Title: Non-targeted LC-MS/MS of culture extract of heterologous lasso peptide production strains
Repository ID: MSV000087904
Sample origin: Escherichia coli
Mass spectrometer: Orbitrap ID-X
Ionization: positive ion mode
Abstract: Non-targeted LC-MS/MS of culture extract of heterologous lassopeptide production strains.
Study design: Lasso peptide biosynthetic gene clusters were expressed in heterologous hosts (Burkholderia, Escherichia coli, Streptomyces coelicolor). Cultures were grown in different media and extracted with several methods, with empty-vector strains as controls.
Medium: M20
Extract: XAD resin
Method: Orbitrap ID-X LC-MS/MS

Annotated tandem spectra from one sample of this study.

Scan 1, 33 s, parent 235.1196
<p m="235.1193" h="26"/> precursor;<p m="166.0610" h="3"/> C7H8N3O2+;<p m="162.1025" h="10"/> C9H12N3+;<p m="121.0394" h="3"/> C6H5N2O+;<p m="120.0806" h="5"/>;<p m="110.0710" h="100"/> C5H8N3+;<p m="86.0960" h="3"/>;<p m="83.0601" h="4"/> C4H7N2+;<p m="82.0522" h="12"/>;<p m="70.0649" h="35"/> C4H8N+
-> Neutral formula C11H14N4O2 ([M+H]+); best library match Cyclo(his-pro), SMILES O=C1NC(Cc2cnc[nH]2)C(=O)N2CCCC12.

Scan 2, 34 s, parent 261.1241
<p m="155.0816" h="12"/> C7H11N2O2+ from *C1N=C(O)C2CCCN2C1=O;<p m="154.0738" h="8"/>;<p m="136.0757" h="77"/> C8H10NO+ tyrosine immonium;<p m="120.0807" h="23"/>;<p m="119.0491" h="8"/> C8H7O+;<p m="113.0709" h="7"/> C5H9N2O+;<p m="107.0490" h="46"/> C7H7O+ hydroxybenzyl;<p m="98.0599" h="28"/> C5H8NO+;<p m="86.0599" h="7"/>;<p m="70.0649" h="100"/> C4H8N+ pyrrolinium (proline/pyrrolidine immonium)
-> Level 2: cyclo(tyrosyl-prolyl) | C14H16N2O3 | [M+H]+ | O=C1C(Cc2ccc(O)cc2)N=C(O)C2CCCN12

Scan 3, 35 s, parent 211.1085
<p m="183.1494" h="5"/>;<p m="155.1542" h="2"/>;<p m="154.0735" h="3"/>;<p m="138.1276" h="11"/>;<p m="114.0911" h="7"/> C6H12NO+;<p m="98.0598" h="31"/> C5H8NO+;<p m="86.0961" h="58"/> C5H12N+;<p m="72.0441" h="5"/> C3H6NO+;<p m="70.0649" h="100"/> C4H8N+;<p m="69.0696" h="3"/>
-> C10H15N2O3+; most likely C10H14N2O3 as [M+H]+. No structure assigned. Likely class: Carboxylic acids and derivatives.
Candidates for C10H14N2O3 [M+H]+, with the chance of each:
  Cyclic-Pro-hyp, O=C1C2CC(O)CN2C(=O)C2CCCN12 35%
  none of these 65%

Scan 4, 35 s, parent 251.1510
<p m="251.1509" h="11"/> precursor;<p m="178.1345" h="12"/> C10H16N3+;<p m="139.0979" h="31"/> C6H11N4+;<p m="122.0712" h="17"/> C6H8N3+;<p m="110.0712" h="100"/> C5H8N3+;<p m="86.0963" h="20"/> C5H12N+;<p m="85.0647" h="22"/> C5H9O+;<p m="82.0524" h="9"/>;<p m="81.0445" h="20"/> C4H5N2+;<p m="70.0650" h="10"/> C4H8N+
-> C12H19N4O2+; most likely C12H18N4O2 as [M+H]+. No structure assigned. Likely class: Carboxylic acids and derivatives.
Candidates, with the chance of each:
  Cyclo(histidyl-leucyl), CC(C)CC1NC(=O)C(Cc2cnc[nH]2)NC1=O as [M+H]+ 30%
  Histidinyl-Leucine, CC(C)CC(NC(=O)C(N)Cc1c[nH]cn1)C(=O)O as [M+H-H2O]+ 4%
  CCC(C)C1NC(=O)C(Cc2cnc[nH]2)NC1=O as [M+H]+ (in silico) 3%
  none of these 63%

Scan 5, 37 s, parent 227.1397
<p m="227.1398" h="11"/> precursor;<p m="153.1388" h="9"/> C9H17N2+;<p m="114.0915" h="7"/> C6H12NO+;<p m="114.0551" h="18"/> C5H8NO2+;<p m="86.0963" h="100"/> C5H12N+;<p m="86.0600" h="60"/> C4H8NO+;<p m="72.0443" h="6"/> C3H6NO+;<p m="70.0650" h="18"/> C4H8N+;<p m="69.0697" h="5"/> C5H9+;<p m="68.0494" h="45"/> C4H6N+
-> C11H18N2O3, [M+H]+: cyclo(L-Leu-L-4-Hyp) or an isomer (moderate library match). CC(C)CC1NC(=O)C2CC(O)CN2C1=O. Class: Organic acids and derivatives / Carboxylic acids and derivatives.

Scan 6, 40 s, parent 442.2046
<p m="281.1347" h="23"/> C10H21N2O7+;<p m="280.1034" h="5"/> C10H18NO8+;<p m="263.1239" h="10"/> C10H19N2O6+;<p m="163.1078" h="100"/> C6H15N2O3+;<p m="162.0761" h="35"/> C6H12NO4+;<p m="145.0972" h="9"/> C6H13N2O2+;<p m="144.0655" h="14"/> C6H10NO3+;<p m="136.0604" h="4"/>;<p m="115.0389" h="7"/> C5H7O3+;<p m="110.0599" h="3"/>
-> C16H32N3O11+; most likely C16H31N3O11 as [M+H]+. No structure assigned.

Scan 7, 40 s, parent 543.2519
<p m="382.1831" h="19"/> C14H28N3O9+;<p m="263.1244" h="22"/> C10H19N2O6+;<p m="245.1138" h="8"/> C10H17N2O5+;<p m="221.1137" h="100"/> C8H17N2O5+;<p m="220.0821" h="10"/> C8H14NO6+;<p m="205.1188" h="14"/> C8H17N2O4+;<p m="187.1081" h="6"/> C8H15N2O3+;<p m="163.1080" h="42"/> C6H15N2O3+;<p m="162.0763" h="20"/> C6H12NO4+;<p m="144.0658" h="7"/> C6H10NO3+
-> C20H39N4O13+; most likely C20H38N4O13 as [M+H]+. No structure assigned. Likely class: Organooxygen compounds.

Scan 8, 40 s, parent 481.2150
<p m="481.2126" h="14"/> precursor;<p m="320.1456" h="83"/> C12H22N3O7+;<p m="319.1139" h="45"/> C12H19N2O8+;<p m="175.0716" h="27"/> C6H11N2O4+;<p m="173.0923" h="12"/> C7H13N2O3+;<p m="163.1079" h="100"/> C6H15N2O3+;<p m="162.0762" h="20"/> C6H12NO4+;<p m="145.0972" h="9"/> C6H13N2O2+;<p m="144.0656" h="10"/> C6H10NO3+;<p m="84.0444" h="12"/> C4H6NO+
-> C18H33N4O11+; most likely C18H32N4O11 as [M+H]+. No structure assigned.

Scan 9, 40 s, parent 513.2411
<p m="352.1720" h="35"/> C13H26N3O8+;<p m="233.1139" h="33"/> C9H17N2O5+;<p m="205.1184" h="6"/> C8H17N2O4+;<p m="191.1029" h="100"/> C7H15N2O4+;<p m="190.0715" h="6"/> C7H12NO5+;<p m="173.0923" h="11"/> C7H13N2O3+;<p m="163.1079" h="69"/> C6H15N2O3+;<p m="162.0762" h="51"/> C6H12NO4+;<p m="145.0973" h="7"/> C6H13N2O2+;<p m="144.0656" h="18"/> C6H10NO3+
-> C19H37N4O12+; most likely C19H36N4O12 as [M+H]+. No structure assigned. Likely class: Organooxygen compounds.

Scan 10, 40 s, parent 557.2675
<p m="396.1987" h="13"/> C15H30N3O9+;<p m="277.1400" h="17"/> C11H21N2O6+;<p m="259.1290" h="8"/> C11H19N2O5+;<p m="241.1186" h="7"/> C11H17N2O4+;<p m="235.1293" h="100"/> C9H19N2O5+;<p m="217.1189" h="8"/> C9H17N2O4+;<p m="205.1185" h="7"/> C8H17N2O4+;<p m="163.1078" h="36"/> C6H15N2O3+;<p m="162.0762" h="18"/> C6H12NO4+;<p m="144.0656" h="8"/> C6H10NO3+
-> C21H41N4O13+; most likely C21H40N4O13 as [M+H]+. No structure assigned. Likely class: Organooxygen compounds.

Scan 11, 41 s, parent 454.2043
<p m="293.1351" h="86"/> C11H21N2O7+;<p m="275.1241" h="18"/> C11H19N2O6+;<p m="235.1293" h="100"/> C9H19N2O5+;<p m="221.1136" h="22"/> C8H17N2O5+;<p m="220.0822" h="16"/> C8H14NO6+;<p m="205.1186" h="29"/> C8H17N2O4+;<p m="163.1078" h="62"/> C6H15N2O3+;<p m="162.0760" h="25"/> C6H12NO4+;<p m="144.0656" h="14"/> C6H10NO3+;<p m="142.0500" h="14"/> C6H8NO3+
-> C17H32N3O11+; most likely C17H31N3O11 as [M+H]+. No structure assigned.
Candidates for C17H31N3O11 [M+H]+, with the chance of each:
  3''-Oxogentamicin A2, NC1CC(N)C(OC2OC(CO)C(O)C(O)C2N)C(O)C1OC1OCC(O)C(=O)C1O 13%
  none of these 87%

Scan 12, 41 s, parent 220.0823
<p m="142.0502" h="44"/> C6H8NO3+;<p m="98.0601" h="30"/> C5H8NO+;<p m="97.0284" h="62"/> C5H5O2+;<p m="96.0444" h="52"/> C5H6NO+;<p m="85.0284" h="42"/> C4H5O2+;<p m="84.0444" h="27"/> C4H6NO+;<p m="76.0393" h="39"/> C2H6NO2+;<p m="72.0443" h="26"/> C3H6NO+;<p m="69.0334" h="100"/> C4H5O+;<p m="68.0494" h="40"/> C4H6N+
-> The ion is C8H14NO6+. May be an in-source fragment of 11.

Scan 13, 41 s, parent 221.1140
<p m="203.1031" h="19"/> C8H15N2O4+;<p m="142.0501" h="22"/> C6H8NO3+;<p m="110.0601" h="20"/> C6H8NO+;<p m="102.0549" h="34"/> C4H8NO2+;<p m="96.0443" h="29"/> C5H6NO+;<p m="85.0283" h="27"/> C4H5O2+;<p m="84.0443" h="53"/> C4H6NO+;<p m="72.0807" h="100"/> C4H10N+;<p m="68.0494" h="69"/> C4H6N+;<p m="60.0443" h="23"/> C2H6NO+
-> The ion is C8H17N2O5+. May be an in-source fragment of 7.

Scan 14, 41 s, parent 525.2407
<p m="406.1826" h="11"/> C16H28N3O9+;<p m="388.1718" h="19"/> C16H26N3O8+;<p m="364.1714" h="100"/> C14H26N3O8+;<p m="346.1604" h="13"/> C14H24N3O7+;<p m="328.1502" h="7"/> C14H22N3O6+;<p m="217.1178" h="6"/> C9H17N2O4+;<p m="175.1075" h="27"/> C7H15N2O3+;<p m="163.1073" h="8"/> C6H15N2O3+;<p m="162.0757" h="13"/> C6H12NO4+;<p m="144.0655" h="6"/> C6H10NO3+
-> The ion is C20H37N4O12+. This ion alone may not settle the call.

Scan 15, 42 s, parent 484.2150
<p m="324.1781" h="13"/>;<p m="323.1461" h="32"/> C12H23N2O8+;<p m="305.1348" h="17"/> C12H21N2O7+;<p m="235.1296" h="32"/> C9H19N2O5+;<p m="232.0820" h="10"/> C9H14NO6+;<p m="205.1187" h="47"/> C8H17N2O4+;<p m="187.1078" h="20"/> C8H15N2O3+;<p m="163.1078" h="100"/> C6H15N2O3+;<p m="162.0762" h="40"/> C6H12NO4+;<p m="144.0653" h="17"/> C6H10NO3+
-> C18H34N3O12+; most likely C18H33N3O12 as [M+H]+. No structure assigned. Likely class: Organooxygen compounds.

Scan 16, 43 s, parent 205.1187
<p m="187.1079" h="27"/> C8H15N2O3+;<p m="110.0600" h="48"/> C6H8NO+;<p m="98.0599" h="28"/> C5H8NO+;<p m="86.0599" h="33"/> C4H8NO+;<p m="85.0283" h="24"/> C4H5O2+;<p m="84.0443" h="62"/> C4H6NO+;<p m="82.0650" h="43"/> C5H8N+;<p m="68.0494" h="100"/> C4H6N+;<p m="60.0443" h="62"/> C2H6NO+;<p m="56.0495" h="26"/> C3H6N+
-> The ion is C8H17N2O4+.

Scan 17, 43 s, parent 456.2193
<p m="295.1503" h="37"/> C11H23N2O7+;<p m="277.1397" h="83"/> C11H21N2O6+;<p m="276.1082" h="100"/> C11H18NO7+;<p m="259.1290" h="61"/> C11H19N2O5+;<p m="258.0974" h="36"/>;<p m="241.1185" h="49"/> C11H17N2O4+;<p m="234.0975" h="24"/> C9H16NO6+;<p m="187.1078" h="26"/> C8H15N2O3+;<p m="163.1078" h="68"/> C6H15N2O3+;<p m="162.0761" h="36"/> C6H12NO4+
-> The ion is C17H34N3O11+. Likely class: Organooxygen compounds.

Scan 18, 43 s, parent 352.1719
<p m="191.1027" h="66"/> C7H15N2O4+;<p m="173.0924" h="22"/> C7H13N2O3+;<p m="163.1079" h="44"/> C6H15N2O3+;<p m="162.0762" h="100"/> C6H12NO4+;<p m="154.0500" h="7"/> C7H8NO3+;<p m="145.0973" h="24"/> C6H13N2O2+;<p m="144.0656" h="60"/> C6H10NO3+;<p m="115.0390" h="32"/> C5H7O3+;<p m="110.0601" h="10"/> C6H8NO+;<p m="84.0445" h="7"/> C4H6NO+
-> C13H26N3O8+; most likely C13H25N3O8 as [M+H]+. No structure assigned.

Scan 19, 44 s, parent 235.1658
<p m="200.1291" h="4"/>;<p m="182.1184" h="8"/> C10H16NO2+;<p m="164.1077" h="10"/> C10H14NO+;<p m="110.0715" h="15"/>;<p m="103.1231" h="3"/>;<p m="98.0965" h="5"/> C6H12N+;<p m="86.0965" h="100"/> C5H12N+;<p m="84.0808" h="73"/> C5H10N+;<p m="81.0336" h="12"/> C5H5O+;<p m="70.0652" h="7"/> C4H8N+
-> C10H23N2O4+; most likely C10H22N2O4 as [M+H]+. No structure assigned. Likely class: Organooxygen compounds.
Candidates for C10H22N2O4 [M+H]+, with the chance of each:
  1-(5-aminopentylamino)-3,4,5-trihydroxypentan-2-one, NCCCCCNCC(=O)C(O)C(O)CO 39%
  NCCCCCNCC1OC(O)C(O)C1O (in silico) 3%
  none of these 58%

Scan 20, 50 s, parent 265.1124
<p m="265.1129" h="7"/> precursor;<p m="150.0900" h="10"/>;<p m="149.0824" h="53"/> C7H9N4+;<p m="144.0479" h="39"/> C6H10NOS+;<p m="123.0791" h="14"/> C6H9N3+•;<p m="122.0713" h="100"/> C6H8N3+;<p m="85.0283" h="12"/>;<p m="84.0443" h="12"/> C4H6NO+;<p m="81.0446" h="53"/> C4H5N2+;<p m="70.0650" h="14"/> C4H8N+
-> The ion is C12H17N4OS+. Likely class: Diazines.

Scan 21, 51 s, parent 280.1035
<p m="226.0717" h="34"/> C10H12NO5+;<p m="180.0660" h="93"/> C9H10NO3+;<p m="162.0553" h="28"/> C9H8NO2+;<p m="134.0603" h="34"/> C8H8NO+;<p m="131.0580" h="44"/>;<p m="130.0501" h="40"/> C5H8NO3+;<p m="114.0551" h="34"/> C5H8NO2+;<p m="97.0285" h="100"/> C5H5O2+;<p m="84.0445" h="89"/> C4H6NO+;<p m="81.0336" h="83"/> C5H5O+
-> C10H18NO8+; most likely C10H17NO8 as [M+H]+. No structure assigned.
Candidates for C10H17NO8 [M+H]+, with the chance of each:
  O=C(O)CCC(NCC1(O)OCC(O)C1O)C(=O)O (in silico) 7%
  O=C(O)CCC(NCC(=O)C(O)C(O)CO)C(=O)O (in silico) 4%
  NC(CCC(=O)O)C(=O)OCC1OC(O)C(O)C1O 4%
  none of these 85%

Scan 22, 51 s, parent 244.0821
<p m="180.0660" h="32"/> C9H10NO3+;<p m="162.0553" h="17"/> C9H8NO2+;<p m="134.0602" h="38"/> C8H8NO+;<p m="97.0284" h="100"/> C5H5O2+;<p m="85.0283" h="18"/> C4H5O2+;<p m="84.0807" h="14"/> C5H10N+;<p m="84.0443" h="36"/> C4H6NO+;<p m="81.0334" h="79"/> C5H5O+;<p m="70.0650" h="48"/> C4H8N+;<p m="69.0334" h="14"/> C4H5O+
-> The ion is C10H14NO6+.

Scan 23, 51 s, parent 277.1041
<p m="214.0714" h="2"/> C9H12NO5+;<p m="196.0607" h="1"/> C9H10NO4+;<p m="168.0658" h="5"/> C8H10NO3+;<p m="148.0605" h="22"/> C5H10NO4+ from *NC(CCC(=O)O)C(=O)O;<p m="130.0500" h="41"/> C5H8NO3+ from *C(=O)CCC(N)C(=O)O;<p m="102.0550" h="21"/> C4H8NO2+ from *CCC(N)C(=O)O;<p m="85.0285" h="3"/> C4H5O2+;<p m="84.0444" h="100"/> C4H6NO+;<p m="56.0496" h="3"/> C3H6N+
-> .gamma.-Glutamyl-L-glutamic Acid, C10H16N2O7, [M+H]+, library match (level 2). SMILES NC(CCC(=O)NC(CCC(=O)O)C(=O)O)C(=O)O

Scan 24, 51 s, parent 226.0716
<p m="180.0660" h="34"/> C9H10NO3+;<p m="162.0555" h="16"/> C9H8NO2+;<p m="134.0602" h="40"/> C8H8NO+;<p m="106.0650" h="16"/> C7H8N+;<p m="97.0284" h="99"/> C5H5O2+;<p m="84.0443" h="87"/> C4H6NO+;<p m="81.0334" h="100"/> C5H5O+;<p m="70.0650" h="33"/> C4H8N+;<p m="69.0334" h="16"/> C4H5O+;<p m="53.0386" h="19"/> C4H5+
-> The ion is C10H12NO5+. Likely class: Carboxylic acids and derivatives. Possibly an in-source product of 21.

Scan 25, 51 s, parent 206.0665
<p m="160.0607" h="10"/> C6H10NO4+;<p m="142.0500" h="50"/> C6H8NO3+;<p m="114.0549" h="91"/> C5H8NO2+;<p m="96.0443" h="53"/> C5H6NO+;<p m="85.0282" h="16"/> C4H5O2+;<p m="84.0442" h="75"/> C4H6NO+;<p m="76.0391" h="4"/>;<p m="68.0493" h="100"/> C4H6N+;<p m="57.0334" h="3"/>;<p m="53.0385" h="2"/>
-> C7H12NO6+; most likely C7H11NO6 as [M+H]+. No structure assigned.
Candidates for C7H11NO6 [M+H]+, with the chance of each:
  2-(carboxymethylamino)pentanedioic acid, O=C(O)CCC(NCC(=O)O)C(=O)O 49%
  none of these 51%

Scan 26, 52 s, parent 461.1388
<p m="461.1380" h="9"/> precursor;<p m="244.0794" h="100"/> C8H15NNaO6+;<p m="240.0481" h="16"/> C8H11NNaO6+;<p m="226.0688" h="13"/> C8H13NNaO5+;<p m="222.0379" h="3"/>;<p m="147.1130" h="2"/>;<p m="129.1021" h="11"/> C6H13N2O+;<p m="84.0806" h="8"/> C5H10N+;<p m="72.0807" h="3"/>;<p m="70.0651" h="6"/> C4H8N+
-> C16H26N2NaO12+; most likely C16H26N2O12 as [M+Na]+. No structure assigned. Likely class: Organooxygen compounds.

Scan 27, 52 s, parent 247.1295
<p m="130.0864" h="15"/> C6H12NO2+;<p m="129.1024" h="17"/> C6H13N2O+;<p m="101.0233" h="9"/> C4H5O3+;<p m="97.0397" h="15"/> C4H5N2O+;<p m="87.0552" h="8"/> C3H7N2O+;<p m="84.0807" h="100"/> C5H10N+;<p m="84.0444" h="14"/> C4H6NO+;<p m="72.0807" h="89"/> C4H10N+;<p m="70.0651" h="14"/> C4H8N+;<p m="55.0542" h="13"/> C4H7+
-> C10H19N2O5+; most likely C10H18N2O5 as [M+H]+. No structure assigned. Likely class: Carboxylic acids and derivatives.
Candidates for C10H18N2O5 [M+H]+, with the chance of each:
  Val-Glu, CC(C)C(N)C(=O)NC(CCC(=O)O)C(=O)O 30%
  gamma-glutamylvaline, CC(C)C(NC(=O)CCC(N)C(=O)O)C(=O)O 7%
  none of these 63%

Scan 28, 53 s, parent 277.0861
<p m="213.0873" h="37"/> C9H13N2O4+;<p m="195.0767" h="18"/> C9H11N2O3+;<p m="167.0818" h="15"/> C8H11N2O2+;<p m="166.0535" h="8"/> C5H12NO3S+;<p m="148.0605" h="7"/> C5H10NO4+;<p m="130.0500" h="40"/> C5H8NO3+;<p m="102.0550" h="12"/> C4H8NO2+;<p m="84.0444" h="100"/> C4H6NO+;<p m="74.0237" h="8"/> C2H4NO2+;<p m="56.0495" h="25"/> C3H6N+
-> The ion is C10H17N2O5S+. Likely class: Carboxylic acids and derivatives.

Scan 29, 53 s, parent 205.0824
<p m="159.0766" h="7"/> C6H11N2O3+;<p m="130.0500" h="11"/> C5H8NO3+;<p m="114.0550" h="25"/> C5H8NO2+;<p m="113.0710" h="19"/> C5H9N2O+;<p m="102.0550" h="14"/> C4H8NO2+;<p m="84.0444" h="100"/> C4H6NO+;<p m="82.0287" h="12"/> C4H4NO+;<p m="75.0553" h="9"/> C2H7N2O+;<p m="70.0651" h="8"/> C4H8N+;<p m="56.0495" h="14"/> C3H6N+
-> C7H13N2O5+; most likely C7H12N2O5 as [M+H]+. No structure assigned. Likely class: Carboxylic acids and derivatives.

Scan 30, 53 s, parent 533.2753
<p m="533.2767" h="39"/> precursor;<p m="469.2787" h="25"/> C21H37N6O6+;<p m="315.2032" h="46"/> C14H27N4O4+;<p m="244.1659" h="100"/> C11H22N3O3+;<p m="226.1555" h="42"/> C11H20N3O2+;<p m="219.0805" h="19"/>;<p m="147.1127" h="19"/> C6H15N2O2+;<p m="138.0549" h="39"/> C7H8NO2+;<p m="129.1020" h="65"/> C6H13N2O+;<p m="84.0805" h="31"/> C5H10N+
-> C22H41N6O7S+; most likely C22H40N6O7S as [M+H]+. No structure assigned.

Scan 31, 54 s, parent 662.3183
<p m="662.3165" h="47"/> precursor;<p m="598.3190" h="29"/> C26H44N7O9+;<p m="348.1223" h="22"/>;<p m="330.1120" h="34"/>;<p m="315.2028" h="19"/> C14H27N4O4+;<p m="266.1140" h="12"/> C12H16N3O4+;<p m="244.1656" h="100"/> C11H22N3O3+;<p m="226.1550" h="20"/> C11H20N3O2+;<p m="147.1125" h="16"/> C6H15N2O2+;<p m="129.1019" h="18"/> C6H13N2O+
-> C27H48N7O10S+; most likely C27H47N7O10S as [M+H]+. No structure assigned. Likely class: Polypeptides.
Candidates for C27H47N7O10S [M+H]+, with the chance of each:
  CC(NC(=O)C(N)CCC(=O)O)C(=O)NC(CCS(C)=O)C(=O)NC(C)C(=O)N1CCCC1C(=O)NC(CCCCN)C(=O)O (in silico) 17%
  none of these 83%

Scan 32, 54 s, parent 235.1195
<p m="235.1192" h="27"/> precursor;<p m="207.1242" h="3"/> C10H15N4O+;<p m="166.0612" h="3"/> C7H8N3O2+;<p m="162.1026" h="11"/> C9H12N3+;<p m="121.0396" h="2"/> C6H5N2O+;<p m="110.0712" h="100"/> C5H8N3+;<p m="93.0447" h="2"/> C5H5N2+;<p m="83.0603" h="4"/> C4H7N2+;<p m="82.0525" h="11"/>;<p m="70.0650" h="38"/> C4H8N+
-> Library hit: Cyclo(his-pro); C11H14N4O2; [M+H]+; O=C1NC(Cc2cnc[nH]2)C(=O)N2CCCC12. Belongs to Organic acids and derivatives / Carboxylic acids and derivatives.

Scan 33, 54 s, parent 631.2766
<p m="631.2761" h="16"/> precursor;<p m="374.1395" h="4"/>;<p m="369.1784" h="4"/>;<p m="351.1668" h="5"/> C16H23N4O5+;<p m="263.1065" h="100"/>;<p m="240.1348" h="6"/> C11H18N3O3+;<p m="222.1242" h="3"/>;<p m="199.1080" h="20"/> C9H15N2O3+;<p m="166.0534" h="26"/> C5H12NO3S+;<p m="129.1023" h="7"/> C6H13N2O+
-> C26H43N6O10S+; most likely C26H42N6O10S as [M+H]+. No structure assigned.
Candidates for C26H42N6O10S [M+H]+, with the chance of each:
  CS(=O)CCC(NC(=O)C1CCCN1C(=O)C(CCC(=O)O)NC(=O)C(CCCCN)NC(=O)C1CCC(=O)N1)C(=O)O (in silico) 21%
  none of these 79%

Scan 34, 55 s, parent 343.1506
<p m="343.1506" h="43"/> precursor;<p m="244.1291" h="29"/>;<p m="213.1233" h="22"/> C10H17N2O3+;<p m="169.1334" h="14"/> C9H17N2O+;<p m="147.0760" h="20"/> C5H11N2O3+;<p m="130.0495" h="12"/> C5H8NO3+;<p m="129.1019" h="13"/> C6H13N2O+;<p m="84.0805" h="17"/> C5H10N+;<p m="72.0805" h="14"/> C4H10N+;<p m="70.0648" h="100"/> C4H8N+
-> Tentative composition C15H23N2O7+.

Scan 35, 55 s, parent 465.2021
<p m="350.1388" h="18"/> C13H24N3O6S+;<p m="268.1298" h="17"/> C12H18N3O4+;<p m="263.1065" h="100"/> C10H19N2O4S+;<p m="245.0960" h="53"/>;<p m="199.1080" h="70"/> C9H15N2O3+;<p m="185.0923" h="24"/> C8H13N2O3+;<p m="181.0975" h="84"/> C9H13N2O2+;<p m="171.0767" h="27"/> C7H11N2O3+;<p m="74.0600" h="26"/> C3H8NO+;<p m="70.0651" h="20"/> C4H8N+
-> C18H33N4O8S+; most likely C18H32N4O8S as [M+H]+. No structure assigned. Likely class: Polypeptides.
Candidates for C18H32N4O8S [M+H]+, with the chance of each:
  CC(O)C(N)C(=O)NC(C(=O)NC(CCS(C)=O)C(=O)N1CCCC1C(=O)O)C(C)O (in silico) 10%
  none of these 90%

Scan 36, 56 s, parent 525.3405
<p m="341.2184" h="45"/> C16H29N4O4+;<p m="253.1114" h="5"/>;<p m="244.1656" h="20"/> C11H22N3O3+;<p m="221.1396" h="7"/>;<p m="147.1130" h="4"/> C6H15N2O2+;<p m="124.0866" h="100"/> C6H10N3+;<p m="123.0787" h="63"/> C6H9N3+•;<p m="122.0710" h="14"/> C6H8N3+;<p m="110.0709" h="60"/> C5H8N3+;<p m="70.0648" h="13"/> C4H8N+
-> C25H45N6O6+; most likely C25H44N6O6 as [M+H]+. No structure assigned. Likely class: Polypeptides.

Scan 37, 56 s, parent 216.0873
<p m="216.0869" h="5"/> precursor;<p m="170.0814" h="100"/> C8H12NO3+;<p m="124.0758" h="6"/> C7H10NO+;<p m="121.0649" h="7"/> C8H9O+;<p m="96.0808" h="7"/> C6H10N+;<p m="85.0285" h="19"/> C4H5O2+;<p m="84.0808" h="7"/> C5H10N+;<p m="84.0445" h="12"/> C4H6NO+;<p m="58.0652" h="54"/> C3H8N+;<p m="56.0132" h="7"/> C2H2NO+
-> C9H14NO5+; most likely C9H13NO5 as [M+H]+. No structure assigned.
Candidates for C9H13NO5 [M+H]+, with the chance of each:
  1-(1-carboxypropyl)-5-oxopyrrolidine-3-carboxylic acid, CCC(C(=O)O)N1CC(C(=O)O)CC1=O 22%
  CCC(C(=O)O)N1C(=O)CCC1C(=O)O (in silico) 4%
  none of these 74%

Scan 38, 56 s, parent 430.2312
<p m="332.1453" h="8"/> C13H22N3O7+;<p m="235.0928" h="6"/> C8H15N2O6+;<p m="204.1059" h="72"/>;<p m="203.1028" h="100"/> C8H15N2O4+;<p m="185.0921" h="8"/> C8H13N2O3+;<p m="183.1129" h="7"/> C9H15N2O2+;<p m="87.0997" h="13"/>;<p m="86.0963" h="41"/> C5H12N+;<p m="71.0684" h="18"/>;<p m="70.0651" h="99"/> C4H8N+
-> C18H32N5O7+; most likely C18H31N5O7 as [M+H]+. No structure assigned. Likely class: Polypeptides.
Candidates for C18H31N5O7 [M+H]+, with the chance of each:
  CCC(C)C(N)C(=O)NC(CC(N)=O)C(=O)N1CCCC1C(=O)NC(CO)C(=O)O (in silico) 14%
  none of these 86%
